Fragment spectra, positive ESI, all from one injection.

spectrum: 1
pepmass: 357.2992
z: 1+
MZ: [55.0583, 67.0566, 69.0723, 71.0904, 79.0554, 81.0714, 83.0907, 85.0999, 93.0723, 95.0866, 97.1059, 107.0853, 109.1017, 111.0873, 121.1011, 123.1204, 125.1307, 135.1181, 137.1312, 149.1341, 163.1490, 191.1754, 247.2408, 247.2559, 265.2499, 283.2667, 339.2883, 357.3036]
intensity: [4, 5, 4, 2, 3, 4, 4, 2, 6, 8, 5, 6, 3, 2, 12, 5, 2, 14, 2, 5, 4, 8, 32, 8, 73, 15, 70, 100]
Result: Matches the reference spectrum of MG 18:1: C21H40O4, ion [M+H]+. RT = 191 s.
Annotated peaks: 357.3036 precursor; 339.2883 C21H39O3+; 163.1490 C12H19+; 121.1011 C9H13+; 109.1017 C8H13+; 107.0853 C8H11+; 95.0866 C7H11+

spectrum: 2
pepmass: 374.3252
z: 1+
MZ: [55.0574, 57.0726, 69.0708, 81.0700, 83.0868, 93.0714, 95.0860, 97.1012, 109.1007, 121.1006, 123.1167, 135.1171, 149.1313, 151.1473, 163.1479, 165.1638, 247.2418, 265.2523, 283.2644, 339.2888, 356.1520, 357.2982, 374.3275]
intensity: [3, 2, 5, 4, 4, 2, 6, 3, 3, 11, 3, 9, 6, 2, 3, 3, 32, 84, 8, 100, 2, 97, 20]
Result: Lipid MG 18:1 (C21H40O4, [M+NH4]+); chains and positions are not fixed. Confidence 0.91. RT = 191 s.
Annotated peaks: 374.3275 precursor; 339.2888 C21H39O3+; 283.2644 C18H35O2+; 265.2523 C18H33O+; 247.2418 C18H31+; 135.1171 C10H15+; 121.1006 C9H13+; 95.0860 C7H11+; 81.0700 C6H9+; 69.0708 C5H9+

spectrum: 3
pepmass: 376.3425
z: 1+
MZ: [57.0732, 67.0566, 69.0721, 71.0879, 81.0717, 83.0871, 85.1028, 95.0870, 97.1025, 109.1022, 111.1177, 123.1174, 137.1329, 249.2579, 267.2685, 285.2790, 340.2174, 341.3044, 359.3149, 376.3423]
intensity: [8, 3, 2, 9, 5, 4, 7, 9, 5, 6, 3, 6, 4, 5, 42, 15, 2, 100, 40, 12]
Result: The ion is C21H46NO4+. Confidence 1.00. RT = 231 s.
Annotated peaks: 376.3423 precursor; 359.3149 C21H43O4+; 341.3044 C21H41O3+; 285.2790 C18H37O2+; 267.2685 C18H35O+; 249.2579 C18H33+; 123.1174 C9H15+; 109.1022 C8H13+

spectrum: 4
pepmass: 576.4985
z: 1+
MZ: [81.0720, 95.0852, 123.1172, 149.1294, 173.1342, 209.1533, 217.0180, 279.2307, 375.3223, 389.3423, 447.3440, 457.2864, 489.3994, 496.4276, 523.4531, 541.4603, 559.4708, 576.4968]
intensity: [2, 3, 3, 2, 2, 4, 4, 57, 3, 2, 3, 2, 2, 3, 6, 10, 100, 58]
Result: Likely formula C36H62O4 ([M+NH4]+, ion C36H66NO4+). Confidence 0.97. RT = 246 s.
Annotated peaks: 576.4968 precursor; 559.4708 C36H63O4+; 541.4603 C36H61O3+; 523.4531 C36H59O2+; 279.2307 C18H31O2+

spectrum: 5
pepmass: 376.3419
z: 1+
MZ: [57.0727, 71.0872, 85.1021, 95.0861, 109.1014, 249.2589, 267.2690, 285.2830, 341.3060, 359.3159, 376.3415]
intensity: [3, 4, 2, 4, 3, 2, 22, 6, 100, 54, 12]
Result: Likely formula C21H42O4 ([M+NH4]+, ion C21H46NO4+). Class: Glycerolipids. Confidence 1.00. RT = 248 s.
Annotated peaks: 376.3415 precursor; 359.3159 C21H43O4+; 341.3060 C21H41O3+; 267.2690 C18H35O+

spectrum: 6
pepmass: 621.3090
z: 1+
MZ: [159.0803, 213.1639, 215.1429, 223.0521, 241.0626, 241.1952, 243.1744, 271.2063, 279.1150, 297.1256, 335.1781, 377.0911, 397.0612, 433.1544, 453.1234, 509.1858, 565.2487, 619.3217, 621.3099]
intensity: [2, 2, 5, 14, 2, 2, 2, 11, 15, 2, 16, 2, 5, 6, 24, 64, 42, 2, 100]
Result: Likely formula C33H50O7P2 ([M+H]+, ion C33H51O7P2+). Confidence 0.95. RT = 286 s.
Structure candidates for C33H50O7P2 [M+H]+, most likely first: 0.30 CC(C)(C)c1ccc(OP2OCC3(CO2)COP(=O)(Oc2ccc(C(C)(C)C)cc2C(C)(C)C)OC3)c(C(C)(C)C)c1; 0.04 CC(C)(C)c1ccc(OP2(=O)OCC3(CO2)COP(=O)(c2ccc(C(C)(C)C)cc2C(C)(C)C)OC3)c(C(C)(C)C)c1 (in silico); 0.66 not listed
Annotated peaks: 621.3099 precursor; 565.2487 C29H43O7P2+; 509.1858 C25H35O7P2+; 453.1234 C21H27O7P2+; 433.1544 C19H31O7P2+; 397.0612 C17H19O7P2+; 279.1150 C15H20O3P+; 271.2063 C19H27O+; 223.0521 C11H12O3P+; 215.1429 C15H19O+

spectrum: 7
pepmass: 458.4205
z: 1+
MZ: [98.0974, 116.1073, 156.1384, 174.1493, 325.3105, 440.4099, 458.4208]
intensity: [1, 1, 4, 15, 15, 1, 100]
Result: Likely formula C27H55NO4 ([M+H]+, ion C27H56NO4+). Class: Fatty Acyls. Confidence 0.94. RT = 308 s.
Structure candidates for C27H55NO4 [M+H]+, most likely first: 0.10 CCCCCCCCCCCCCCCCCC(=O)OC(C)CN(CC(C)O)CC(C)O (in silico); 0.90 not listed
Annotated peaks: 458.4208 precursor; 440.4099 C27H54NO3+; 325.3105 C21H41O2+; 174.1493 C9H20NO2+; 156.1384 C9H18NO+; 98.0974 C6H12N+

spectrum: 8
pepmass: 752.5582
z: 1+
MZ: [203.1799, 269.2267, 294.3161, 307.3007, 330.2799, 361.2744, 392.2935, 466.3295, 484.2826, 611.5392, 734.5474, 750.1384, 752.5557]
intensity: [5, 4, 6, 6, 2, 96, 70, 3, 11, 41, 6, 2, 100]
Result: Lipid PE O-38:5 (C43H78NO7P, [M+H]+); chains and positions are not fixed. Confidence 0.99. RT = 443 s.
Annotated peaks: 752.5557 precursor; 734.5474 C43H77NO6P+; 611.5392 C41H71O3+; 484.2826 C25H43NO6P+; 361.2744 C23H37O3+; 307.3007 C21H39O+; 294.3161 C20H40N+; 269.2267 C20H29+; 203.1799 C15H23+

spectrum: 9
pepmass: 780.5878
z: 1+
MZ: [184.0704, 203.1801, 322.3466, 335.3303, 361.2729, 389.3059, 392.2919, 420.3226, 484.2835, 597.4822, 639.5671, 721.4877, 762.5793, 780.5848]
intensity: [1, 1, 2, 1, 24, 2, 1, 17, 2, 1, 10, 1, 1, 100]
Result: [M+H]+ of C45H82NO7P. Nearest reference: PE O-40:5; the fit is partial. RT = 477 s.
Annotated peaks: 780.5848 precursor; 484.2835 C25H43NO6P+; 420.3226 C22H47NO4P+; 361.2729 C23H37O3+; 335.3303 C23H43O+; 322.3466 C22H44N+; 203.1801 C15H23+

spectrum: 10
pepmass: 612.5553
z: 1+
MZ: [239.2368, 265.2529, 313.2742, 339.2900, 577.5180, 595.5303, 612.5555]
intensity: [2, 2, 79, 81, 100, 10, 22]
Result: Fragments are those of a diacylglycerol. Mass fits DG 16:0_18:1, C37H70O5, as [M+NH4]+. RT = 479 s.
Annotated peaks: 612.5555 precursor; 595.5303 C37H71O5+; 577.5180 C37H69O4+; 339.2900 C21H39O3+; 313.2742 C19H37O3+

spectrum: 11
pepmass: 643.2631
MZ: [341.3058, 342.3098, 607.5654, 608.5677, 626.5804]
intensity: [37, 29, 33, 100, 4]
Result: Unassigned. RT = 535 s

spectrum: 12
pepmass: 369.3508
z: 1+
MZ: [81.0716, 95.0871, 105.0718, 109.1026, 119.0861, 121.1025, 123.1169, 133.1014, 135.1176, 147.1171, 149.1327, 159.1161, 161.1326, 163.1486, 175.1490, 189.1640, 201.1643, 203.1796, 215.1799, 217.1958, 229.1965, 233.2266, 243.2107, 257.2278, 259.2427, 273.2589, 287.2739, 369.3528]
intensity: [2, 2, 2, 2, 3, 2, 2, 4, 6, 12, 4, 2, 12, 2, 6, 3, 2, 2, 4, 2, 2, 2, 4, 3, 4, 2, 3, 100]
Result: The ion is C27H45+. Confidence 1.00. RT = 634 s.
Annotated peaks: 369.3528 precursor; 287.2739 C21H35+; 273.2589 C20H33+; 259.2427 C19H31+; 257.2278 C19H29+; 243.2107 C18H27+; 233.2266 C17H29+; 229.1965 C17H25+; 217.1958 C16H25+; 215.1799 C16H23+; 203.1796 C15H23+; 201.1643 C15H21+; 189.1640 C14H21+; 175.1490 C13H19+; 163.1486 C12H19+; 161.1326 C12H17+; 159.1161 C12H15+; 149.1327 C11H17+; 147.1171 C11H15+; 135.1176 C10H15+; 133.1014 C10H13+; 123.1169 C9H15+; 119.0861 C9H11+

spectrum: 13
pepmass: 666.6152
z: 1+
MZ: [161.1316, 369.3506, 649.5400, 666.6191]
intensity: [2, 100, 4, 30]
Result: CE 18:2, C45H76O2, [M+NH4]+; cholesteryl ester by its class-specific fragments. RT = 890 s.
Annotated peaks: 666.6191 precursor; 369.3506 C27H45+

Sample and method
Organism: Homo sapiens
Method: positive mode QTOF
Clinical group: bipolar disorder (type I)
Material: fasted plasma
Data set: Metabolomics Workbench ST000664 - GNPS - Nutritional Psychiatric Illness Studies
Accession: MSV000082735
